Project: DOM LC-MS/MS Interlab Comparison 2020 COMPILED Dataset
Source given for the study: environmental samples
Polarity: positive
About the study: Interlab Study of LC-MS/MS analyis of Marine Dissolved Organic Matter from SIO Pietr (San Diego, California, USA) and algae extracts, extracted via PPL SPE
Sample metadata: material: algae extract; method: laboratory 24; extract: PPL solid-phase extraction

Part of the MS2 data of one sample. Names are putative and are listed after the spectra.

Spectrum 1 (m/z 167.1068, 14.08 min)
OTHER PEAKS (up to 20%): m/z 79.054 [C6H7+ (C4H8O2 lost)] 81.070 [C6H9+ (C4H6O2 lost)] 93.070 [C7H9+ (C3H6O2 lost)] 95.086 [C7H11+ (C3H4O2 lost)] 97.065 [C6H9O+ (C4H6O lost)] 107.086 [C8H11+ (C2H4O2 lost)] 109.065 [C7H9O+ (C3H6O lost)] 109.101 [C8H13+ (C2H2O2 lost)] 111.021 123.117 [C9H15+ (CO2 lost)] 125.060 [C7H9O2+ (C3H6 lost)] 125.096 [C8H13O+ (C2H2O lost)] 131.086 [C10H11+ (2 H2O lost)] 139.018 139.075 [C8H11O2+ (C2H4 lost)] 149.023 149.045 149.133
MAIN PEAKS (over 20%): m/z 121.101 139.112 [C9H15O+ (CO lost)] 149.096 [C10H13O+ (H2O lost)] 167.107 [C10H15O2+ precursor]
Spectrum 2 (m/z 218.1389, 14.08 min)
OTHER PEAKS (up to 20%): m/z 69.070 [C5H9+] 81.070 [C6H9+] 95.086 [C7H11+] 105.070 [C8H9+] 111.044 [C6H7O2+] 111.117 [C8H15+] 112.048 112.120 129.055 [C6H9O3+ (C4H11NO lost)] 155.107 [C9H15O2+ (CH5NO2 lost)] 169.086 [C9H13O3+ (CH7NO lost)] 187.097 [C9H15O4+ (CH5N lost)] 195.081
MAIN PEAKS (over 20%): m/z 113.096 [C7H13O+] 123.081 [C8H11O+ (C2H9NO3 lost)] 141.091 [C8H13O2+ (C2H7NO2 lost)] 151.076 [C9H11O2+ (CH9NO2 lost)] 156.074 174.085 183.102 [C10H15O3+ (H2O + NH3 lost)] 190.087 201.112 [C10H17O4+ (NH3 lost)]
Spectrum 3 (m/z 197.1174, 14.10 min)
OTHER PEAKS (up to 20%): m/z 81.070 [C6H9+] 107.086 [C8H11+ (C3H6O3 lost)] 119.086 [C9H11+ (C2H6O3 lost)] 139.076 [C8H11O2+ (C3H6O lost)] 151.148 161.096 [C11H13O+ (2 H2O lost)] 179.143
MAIN PEAKS (over 20%): m/z 57.070 [C4H9+] 95.086 [C7H11+] 109.101 [C8H13+ (C3H4O3 lost)] 121.101 123.081 [C8H11O+ (C3H6O2 lost)] 123.117 [C9H15+ (C2H2O3 lost)] 133.102 [C10H13+ (CH2O2 + H2O lost)] 135.117 [C10H15+ (CH2O3 lost)] 137.096 [C9H13O+ (C2H4O2 lost)] 141.091 [C8H13O2+ (C3H4O lost)] 151.112 [C10H15O+ (CH2O2 lost)] 161.133 165.091 [C10H13O2+ (CH4O lost)] 179.107 [C11H15O2+ (H2O lost)] 197.118 [C11H17O3+ precursor]
Spectrum 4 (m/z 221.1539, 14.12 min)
OTHER PEAKS (up to 20%): m/z 107.086 [C8H11+] 119.086 [C9H11+] 121.101 123.081 [C8H11O+ (C6H10O lost)] 147.081 [C10H11O+ (C4H10O lost)] 168.110 175.112 [C12H15O+ (C2H6O lost)] 203.107 203.180
MAIN PEAKS (over 20%): m/z 57.070 [C4H9+] 109.101 [C8H13+] 111.081 [C7H11O+] 121.065 [C8H9O+] 133.101 [C10H13+ (C4H8O2 lost)] 137.096 [C9H13O+ (C5H8O lost)] 153.091 [C9H13O2+ (C5H8 lost)] 161.096 [C11H13O+ (C3H8O lost)] 165.091 [C10H13O2+ (C4H8 lost)] 175.148 [C13H19+ (CH2O2 lost)] 193.159 [C13H21O+ (CO lost)] 203.143 [C14H19O+ (H2O lost)] 221.154 [C14H21O2+ precursor]
Spectrum 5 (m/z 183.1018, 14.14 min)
OTHER PEAKS (up to 20%): m/z 81.070 [C6H9+] 95.049 [C6H7O+ (C4H8O2 lost)] 98.984 105.070 109.065 [C7H9O+ (C3H6O2 lost)] 119.086 [C9H11+ (CH2O2 + H2O lost)] 121.101 123.117 127.016 131.974 137.096 [C9H13O+ (CH2O2 lost)] 137.133 147.081 [C10H11O+ (2 H2O lost)] 147.117 151.075 [C9H11O2+ (CH4O lost)] 165.128
MAIN PEAKS (over 20%): m/z 95.086 [C7H11+ (C3H4O3 lost)] 105.034 [C7H5O+ (C3H10O2 lost)] 109.101 [C8H13+ (C2H2O3 lost)] 123.081 [C8H11O+ (C2H4O2 lost)] 165.091 [C10H13O2+ (H2O lost)] 183.102 [C10H15O3+ precursor]
Spectrum 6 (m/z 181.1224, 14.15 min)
OTHER PEAKS (up to 20%): m/z 81.070 [C6H9+] 93.070 [C7H9+ (C4H8O2 lost)] 95.049 [C6H7O+ (C5H10O lost)] 95.086 [C7H11+ (C4H6O2 lost)] 97.029 [C5H5O2+ (C6H12 lost)] 107.049 [C7H7O+ (C4H10O lost)] 107.086 [C8H11+ (C3H6O2 lost)] 121.065 [C8H9O+ (C3H8O lost)] 123.117 [C9H15+ (C2H2O2 lost)] 125.060 [C7H9O2+ (C4H8 lost)] 135.081 [C9H11O+ (C2H6O lost)] 135.117 [C10H15+ (CH2O2 lost)] 139.076 [C8H11O2+ (C3H6 lost)] 139.112 [C9H15O+ (C2H2O lost)] 145.101 [C11H13+ (2 H2O lost)] 163.076 163.148 164.071
MAIN PEAKS (over 20%): m/z 121.101 123.081 [C8H11O+ (C3H6O lost)] 163.112 [C11H15O+ (H2O lost)] 181.122 [C11H17O2+ precursor]
Spectrum 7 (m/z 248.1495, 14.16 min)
OTHER PEAKS (up to 20%): m/z 63.086 111.081 [C7H11O+] 139.076 155.107 [C9H15O2+ (C2H7NO3 lost)] 167.070 [C9H11O3+ (C2H11NO2 lost)] 171.102 199.148 230.080 230.118 231.123 [C11H19O5+ (NH3 lost)] 232.944
MAIN PEAKS (over 20%): m/z 109.101 [C8H13+] 115.076 [C6H11O2+] 127.112 [C8H15O+] 173.117 [C9H17O3+ (C2H5NO2 lost)] 189.112 [C9H17O4+ (C2H5NO lost)]
Spectrum 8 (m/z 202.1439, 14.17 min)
OTHER PEAKS (up to 20%): m/z 83.086 [C6H11+] 96.089 97.101 [C7H13+] 99.080 [C6H11O+] 107.086 [C8H11+ (C2H9NO3 lost)] 110.060 [C6H8NO+ (C4H12O2 lost)] 121.101 124.084 135.081 [C9H11O+ (CH9NO2 lost)] 138.099 139.112 [C9H15O+ (CH5NO2 lost)] 152.079 153.091 [C9H13O2+ (CH7NO lost)] 167.107 [C10H15O2+ (H2O + NH3 lost)] 167.143 185.117 [C10H17O3+ (NH3 lost)] 202.143 [C10H20NO3+ precursor]
MAIN PEAKS (over 20%): m/z 86.097 [C5H12N+] 125.096 [C8H13O+ (C2H7NO2 lost)] 142.123 [C8H16NO+ (C2H4O2 lost)] 146.118 [C7H16NO2+ (C3H4O lost)] 170.118 [C9H16NO2+ (CH4O lost)]
Spectrum 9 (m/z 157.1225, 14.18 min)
OTHER PEAKS (up to 20%): m/z 57.070 [C4H9+] 67.054 [C5H7+ (C4H10O2 lost)] 71.049 [C4H7O+ (C5H10O lost)] 79.054 [C6H7+ (C3H10O2 lost)] 83.049 [C5H7O+ (C4H10O lost)] 99.081 [C6H11O+ (C3H6O lost)] 101.060 [C5H9O2+ (C4H8 lost)] 121.065
MAIN PEAKS (over 20%): m/z 55.055 [C4H7+] 69.070 [C5H9+ (C4H8O2 lost)] 81.070 [C6H9+ (C3H8O2 lost)] 83.086 [C6H11+ (C3H6O2 lost)] 93.070 [C7H9+ (C2H8O2 lost)] 95.086 [C7H11+ (C2H6O2 lost)] 97.065 [C6H9O+ (C3H8O lost)] 97.101 [C7H13+ (C2H4O2 lost)] 111.081 [C7H11O+ (C2H6O lost)] 111.117 [C8H15+ (CH2O2 lost)] 121.101 139.076 139.112 [C9H15O+ (H2O lost)] 157.123 [C9H17O2+ precursor]
Spectrum 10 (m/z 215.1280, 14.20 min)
OTHER PEAKS (up to 20%): m/z 69.070 [C5H9+] 93.070 [C7H9+] 95.086 [C7H11+] 107.086 [C8H11+] 123.117 [C9H15+ (C2H4O4 lost)] 137.096 [C9H13O+ (C2H6O3 lost)]
MAIN PEAKS (over 20%): m/z 97.065 [C6H9O+] 109.101 [C8H13+] 121.065 [C8H9O+ (C3H10O3 lost)] 123.044 123.080 [C8H11O+ (C3H8O3 lost)] 127.112 [C8H15O+ (C3H4O3 lost)] 129.091 [C7H13O2+ (C4H6O2 lost)] 133.101 [C10H13+ (CH6O4 lost)] 139.076 [C8H11O2+ (C3H8O2 lost)] 151.112 [C10H15O+ (CH2O2 + H2O lost)] 155.107 [C9H15O2+ (C2H4O2 lost)] 161.096 [C11H13O+ (3 H2O lost)] 169.123 [C10H17O2+ (CH2O2 lost)] 179.107 [C11H15O2+ (2 H2O lost)] 197.117 [C11H17O3+ (H2O lost)] 215.128 [C11H19O4+ precursor]
Spectrum 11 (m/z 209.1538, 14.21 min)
MAIN PEAKS (over 20%): m/z 93.070 [C7H9+] 99.044 [C5H7O2+] 99.081 [C6H11O+] 107.086 [C8H11+] 109.065 [C7H9O+] 109.101 [C8H13+] 111.081 [C7H11O+ (C6H10O lost)] 121.101 127.076 [C7H11O2+ (C6H10 lost)] 131.086 [C10H11+ (C3H10O2 lost)] 133.101 [C10H13+ (C3H8O2 lost)] 135.081 [C9H11O+ (C4H10O lost)] 135.117 [C10H15+ (C3H6O2 lost)] 149.096 [C10H13O+ (C3H8O lost)] 149.133 [C11H17+ (C2H4O2 lost)] 151.112 [C10H15O+ (C3H6O lost)] 153.091 [C9H13O2+ (C4H8 lost)] 163.112 [C11H15O+ (C2H6O lost)] 173.133 [C13H17+ (2 H2O lost)] 191.107 191.143 [C13H19O+ (H2O lost)] 209.154 [C13H21O2+ precursor]
Spectrum 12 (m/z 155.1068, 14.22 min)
OTHER PEAKS (up to 20%): m/z 55.055 [C4H7+] 57.034 [C3H5O+ (C6H10O lost)] 57.070 [C4H9+ (C5H6O2 lost)] 69.070 [C5H9+ (C4H6O2 lost)] 71.049 [C4H7O+ (C5H8O lost)] 85.065 [C5H9O+ (C4H6O lost)] 93.070 [C7H9+ (C2H6O2 lost)] 95.049 [C6H7O+ (C3H8O lost)] 97.065 [C6H9O+ (C3H6O lost)] 99.044 [C5H7O2+ (C4H8 lost)] 109.065 [C7H9O+ (C2H6O lost)] 111.081 [C7H11O+ (C2H4O lost)] 113.964 119.086 [C9H11+ (2 H2O lost)] 131.974 137.133
MAIN PEAKS (over 20%): m/z 67.054 [C5H7+ (C4H8O2 lost)] 81.070 [C6H9+ (C3H6O2 lost)] 95.086 [C7H11+ (C2H4O2 lost)] 109.101 [C8H13+ (CH2O2 lost)] 137.096 [C9H13O+ (H2O lost)] 155.107 [C9H15O2+ precursor]
Spectrum 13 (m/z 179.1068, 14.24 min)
OTHER PEAKS (up to 20%): m/z 59.049 [C3H7O+] 69.034 [C4H5O+] 81.070 [C6H9+ (C5H6O2 lost)] 91.054 [C7H7+ (C4H8O2 lost)] 93.070 [C7H9+ (C4H6O2 lost)] 102.948 105.070 [C8H9+ (C3H6O2 lost)] 107.086 [C8H11+ (C3H4O2 lost)] 109.065 [C7H9O+ (C4H6O lost)] 119.086 [C9H11+ (C2H4O2 lost)] 125.964 137.096 [C9H13O+ (C2H2O lost)] 143.086 [C11H11+ (2 H2O lost)] 143.975 151.018 151.112 [C10H15O+ (CO lost)] 161.060
MAIN PEAKS (over 20%): m/z 121.065 [C8H9O+ (C3H6O lost)] 133.101 [C10H13+ (CH2O2 lost)] 155.975 161.096 [C11H13O+ (H2O lost)] 179.107 [C11H15O2+ precursor]
Spectrum 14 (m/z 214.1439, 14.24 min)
OTHER PEAKS (up to 20%): m/z 57.070 [C4H9+] 95.049 [C6H7O+] 95.086 [C7H11+] 123.117 [C9H15+ (C2H5NO3 lost)] 133.101 [C10H13+ (CH7NO3 lost)] 137.097 [C9H13O+ (C2H7NO2 lost)] 141.055 [C7H9O3+ (C4H11N lost)] 154.123 [C9H16NO+ (C2H4O2 lost)] 161.096 [C11H13O+ (2 H2O + NH3 lost)] 197.154
MAIN PEAKS (over 20%): m/z 70.065 [C4H8N+] 98.060 [C5H8NO+] 116.071 [C5H10NO2+ (C6H10O lost)] 130.086 [C6H12NO2+ (C5H8O lost)] 141.001 151.112 [C10H15O+ (CH5NO2 lost)] 158.027 168.138 [C10H18NO+ (CH2O2 lost)] 179.107 [C11H15O2+ (H2O + NH3 lost)] 196.133 [C11H18NO2+ (H2O lost)] 197.118 [C11H17O3+ (NH3 lost)] 214.144 [C11H20NO3+ precursor]
Spectrum 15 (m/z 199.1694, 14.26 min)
OTHER PEAKS (up to 20%): m/z 55.055 [C4H7+] 71.049 [C4H7O+] 83.086 [C6H11+] 95.086 [C7H11+] 97.065 [C6H9O+] 97.101 [C7H13+] 107.086 [C8H11+ (C4H12O2 lost)] 123.081 125.060 135.117 [C10H15+ (C2H8O2 lost)] 139.112 [C9H15O+ (C3H8O lost)] 153.127 [C10H17O+ (C2H6O lost)] 163.112 163.148 [C12H19+ (2 H2O lost)] 181.159 [C12H21O+ (H2O lost)] 199.170 [C12H23O2+ precursor]
MAIN PEAKS (over 20%): m/z 69.070 [C5H9+] 111.117 [C8H15+ (C4H8O2 lost)] 121.101 139.076 167.071 181.123
Spectrum 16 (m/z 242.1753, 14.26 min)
OTHER PEAKS (up to 20%): m/z 69.070 83.049 [C5H7O+] 87.044 [C4H7O2+] 95.049 [C6H7O+] 95.086 [C7H11+] 111.044 [C6H7O2+] 111.081 121.101 123.081 147.081 147.117 149.096 [C10H13O+ (C3H11NO2 lost)] 165.092 [C10H13O2+ (C3H11NO lost)] 165.128 189.128 [C13H17O+ (2 H2O + NH3 lost)] 196.133 207.138 [C13H19O2+ (H2O + NH3 lost)] 225.113 242.175 [C13H24NO3+ precursor]
MAIN PEAKS (over 20%): m/z 139.112 [C9H15O+] 167.107 [C10H15O2+ (C3H9NO lost)] 225.149 [C13H21O3+ (NH3 lost)]
Spectrum 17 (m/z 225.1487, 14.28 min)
OTHER PEAKS (up to 20%): m/z 81.070 [C6H9+] 83.049 [C5H7O+] 87.044 [C4H7O2+] 95.049 [C6H7O+] 95.086 [C7H11+] 107.085 [C8H11+] 109.065 109.101 [C8H13+] 111.044 [C6H7O2+] 111.081 [C7H11O+] 123.081 123.117 147.117 [C11H15+ (C2H6O3 lost)] 149.096 [C10H13O+ (C3H8O2 lost)] 151.076 [C9H11O2+ (C4H10O lost)] 165.127 [C11H17O+ (C2H4O2 lost)] 189.128 [C13H17O+ (2 H2O lost)] 207.138 [C13H19O2+ (H2O lost)] 225.149 [C13H21O3+ precursor]
MAIN PEAKS (over 20%): m/z 121.101 139.112 [C9H15O+ (C4H6O2 lost)] 167.107 [C10H15O2+ (C3H6O lost)]
Spectrum 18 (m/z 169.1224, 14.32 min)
OTHER PEAKS (up to 20%): m/z 67.054 [C5H7+] 69.070 [C5H9+] 71.049 [C4H7O+ (C6H10O lost)] 91.054 [C7H7+ (C3H10O2 lost)] 95.049 [C6H7O+ (C4H10O lost)] 105.070 [C8H9+ (C2H8O2 lost)] 109.029 111.081 [C7H11O+ (C3H6O lost)] 123.081 [C8H11O+ (C2H6O lost)] 137.060 151.076 151.148
MAIN PEAKS (over 20%): m/z 81.070 [C6H9+ (C4H8O2 lost)] 93.070 [C7H9+ (C3H8O2 lost)] 95.086 [C7H11+ (C3H6O2 lost)] 107.086 [C8H11+ (C2H6O2 lost)] 109.065 [C7H9O+ (C3H8O lost)] 109.101 [C8H13+ (C2H4O2 lost)] 123.117 [C9H15+ (CH2O2 lost)] 133.101 [C10H13+ (2 H2O lost)] 151.112 [C10H15O+ (H2O lost)] 169.123 [C10H17O2+ precursor]
Spectrum 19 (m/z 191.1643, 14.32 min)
OTHER PEAKS (up to 20%): m/z 73.029 [C3H5O2+] 93.070 [C7H9+ (C3H14O3 lost)] 107.070 [C4H11O3+ (C6H12 lost)] 107.086 [C8H11+ (C2H12O3 lost)] 119.086 121.101 131.085 133.101 142.095 149.097 163.075
MAIN PEAKS (over 20%): m/z 57.070 [C4H9+] 59.049 [C3H7O+] 85.101 [C6H13+] 89.060 [C4H9O2+] 135.081 135.117 145.065 145.102 173.060 173.096 191.163 [C10H23O3+ precursor]
Spectrum 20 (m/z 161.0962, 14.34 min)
OTHER PEAKS (up to 20%): m/z 55.055 [C4H7+] 59.049 [C3H7O+] 69.070 [C5H9+ (C6H4O lost)] 83.086 87.044 91.054 [C7H7+ (C4H6O lost)] 97.101 101.060 105.070 [C8H9+ (C3H4O lost)] 111.080 [C7H11O+ (C4H2 lost)] 115.076 117.070 [C9H9+ (C2H4O lost)] 119.086 [C9H11+ (C2H2O lost)] 125.096 128.062 129.055 133.065 [C9H9O+ (C2H4 lost)] 133.101 [C10H13+ (CO lost)] 143.086 [C11H11+ (H2O lost)] 143.107 146.073
MAIN PEAKS (over 20%): m/z 161.096 [C11H13O+ precursor]
Spectrum 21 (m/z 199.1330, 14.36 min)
OTHER PEAKS (up to 20%): m/z 83.086 [C6H11+] 93.070 [C7H9+] 97.101 [C7H13+] 107.086 [C8H11+ (C3H8O3 lost)] 111.044 [C6H7O2+ (C5H12O lost)] 123.081 [C8H11O+ (C3H8O2 lost)] 135.081 [C9H11O+ (C2H8O2 lost)] 135.117 [C10H15+ (CH2O2 + H2O lost)] 139.076 [C8H11O2+ (C3H8O lost)] 139.112 [C9H15O+ (C2H4O2 lost)] 153.091 [C9H13O2+ (C2H6O lost)] 153.128 [C10H17O+ (CH2O2 lost)] 163.112 [C11H15O+ (2 H2O lost)] 163.148 167.071 181.086 199.133 [C11H19O3+ precursor]
MAIN PEAKS (over 20%): m/z 69.070 [C5H9+] 103.039 [C4H7O3+ (C7H12 lost)] 111.117 [C8H15+ (C3H4O3 lost)] 121.101 181.123 [C11H17O2+ (H2O lost)]
Spectrum 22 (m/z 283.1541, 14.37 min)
OTHER PEAKS (up to 20%): m/z 83.086 93.070 95.086 [C7H11+] 99.044 [C5H7O2+] 107.086 121.065 127.112 [C8H15O+] 137.096 [C9H13O+] 145.101 [C11H13+] 149.096 [C10H13O+] 159.117 [C12H15+] 183.102 [C10H15O3+] 187.112 [C13H15O+ (C2H8O4 lost)] 219.138 [C14H19O2+ (CH2O2 + H2O lost)] 223.133 [C13H19O3+ (C2H4O2 lost)] 229.122 247.133 [C15H19O3+ (2 H2O lost)]
MAIN PEAKS (over 20%): m/z 109.101 [C8H13+] 205.123 [C13H17O2+ (C2H6O3 lost)] 237.149 [C14H21O3+ (CH2O2 lost)] 265.144 [C15H21O4+ (H2O lost)] 283.154 [C15H23O5+ precursor]
Spectrum 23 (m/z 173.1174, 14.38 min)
OTHER PEAKS (up to 20%): m/z 69.070 [C5H9+] 71.049 [C4H7O+] 81.070 [C6H9+ (C3H8O3 lost)] 95.049 [C6H7O+ (C3H10O2 lost)] 97.065 [C6H9O+ (C3H8O2 lost)] 113.060 [C6H9O2+ (C3H8O lost)] 117.091 [C6H13O2+ (C3H4O lost)] 123.080 [C8H11O+ (CH6O2 lost)] 127.112 [C8H15O+ (CH2O2 lost)] 137.096 [C9H13O+ (2 H2O lost)] 145.101 149.962 155.070 155.107 [C9H15O2+ (H2O lost)] 159.102 [C8H15O3+ (CH2 lost)] 167.972 173.118 [C9H17O3+ precursor]
MAIN PEAKS (over 20%): m/z 67.054 [C5H7+] 95.086 [C7H11+ (C2H6O3 lost)] 109.101 [C8H13+ (CH2O2 + H2O lost)] 113.096 [C7H13O+ (C2H4O2 lost)] 141.091 [C8H13O2+ (CH4O lost)]
Spectrum 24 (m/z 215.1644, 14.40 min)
OTHER PEAKS (up to 20%): m/z 69.070 [C5H9+] 71.049 [C4H7O+] 95.086 [C7H11+] 101.096 [C6H13O+] 109.065 [C7H9O+] 109.101 [C8H13+] 113.096 [C7H13O+] 119.086 123.081 127.112 [C8H15O+ (C4H8O2 lost)] 137.096 [C9H13O+ (C3H10O2 lost)] 157.086 [C8H13O3+ (C4H10 lost)] 165.091
MAIN PEAKS (over 20%): m/z 97.065 [C6H9O+] 129.091 [C7H13O2+ (C5H10O lost)] 155.107 [C9H15O2+ (C3H8O lost)] 197.118
Spectrum 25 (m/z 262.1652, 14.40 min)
OTHER PEAKS (up to 20%): m/z 95.086 107.086 [C8H11+] 115.039 [C5H7O3+] 121.101 125.096 131.086 [C10H11+] 139.112 [C9H15O+] 177.091 [C11H13O2+ (CH11NO3 lost)] 202.086 203.071 209.117 [C12H17O3+ (2 H2O + NH3 lost)] 216.102 221.115 244.097 245.139 [C12H21O5+ (NH3 lost)]
MAIN PEAKS (over 20%): m/z 149.096 [C10H13O+] 167.107 [C10H15O2+ (C2H9NO3 lost)] 181.122 [C11H17O2+ (CH7NO3 lost)] 195.102 [C11H15O3+ (CH9NO2 lost)] 213.112 [C11H17O4+ (CH7NO lost)] 227.128 [C12H19O4+ (H2O + NH3 lost)] 231.123 [C11H19O5+ (CH5N lost)]

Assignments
1 (167.1068): The ion is C10H15O2+. May be an in-source fragment. (p = 1.00)
2 (218.1389): The ion is C10H20NO4+. (p = 1.00)
3 (197.1174): The ion is C11H17O3+. (p = 1.00)
4 (221.1539): The ion is C14H21O2+.
5 (183.1018): The ion is C10H15O3+.
6 (181.1224): The ion is C11H17O2+.
7 (248.1495): The ion is C11H22NO5+.
8 (202.1439): C10H20NO3+; most likely C10H19NO3 as [M+H]+. No structure assigned. (p = 0.92)
9 (157.1225): C9H17O2+; most likely C9H16O2 as [M+H]+. No structure assigned. Class: Lactones. (p = 0.95).
Ranked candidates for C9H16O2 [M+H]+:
0.04 Hept-trans-2-en-1-yl acetate, CCCCC=CCOC(C)=O
0.04 hex-2-en-1-yl propanoate, CCCC=CCOC(=O)CC
0.04 Delta-nonalactone, CCCCC1CCCC(=O)O1
0.03 Allyl hexanoate, C=CCOC(=O)CCCCC
0.85 other
10 (215.1280): C11H19O4+; most likely C11H18O4 as [M+H]+. No structure assigned.
11 (209.1538): C13H21O2+; most likely C13H20O2 as [M+H]+. No structure assigned. (p = 0.81)
12 (155.1068): The ion is C9H15O2+.
13 (179.1068): The ion is C11H15O2+. (p = 1.00)
14 (214.1439): C11H20NO3+; most likely C11H19NO3 as [M+H]+. No structure assigned.
15 (199.1694): C12H23O2+; most likely C12H22O2 as [M+H]+. No structure assigned.
16 (242.1753): The ion is C13H24NO3+. (p = 1.00)
17 (225.1487): The ion is C13H21O3+. (p = 1.00) May be an in-source fragment of 16.
18 (169.1224): The ion is C10H17O2+.
19 (191.1643): C10H23O3+; most likely C10H22O3 as [M+H]+. No structure assigned.
20 (161.0962): The ion is C11H13O+.
Ranked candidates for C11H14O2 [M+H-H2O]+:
0.06 3-(4-ethylphenyl)propanoic Acid, CCc1ccc(CCC(=O)O)cc1
0.04 Ethyl 3-phenylpropionate, CCOC(=O)CCc1ccccc1
0.90 other
21 (199.1330): The ion is C11H19O3+. (p = 1.00)
22 (283.1541): The ion is C15H23O5+.
23 (173.1174): The ion is C9H17O3+. (p = 1.00)
24 (215.1644): The ion is C12H23O3+. May be an in-source fragment. (p = 0.94)
25 (262.1652): C12H24NO5+; most likely C12H20O5 as [M+NH4]+. No structure assigned. (p = 0.98)
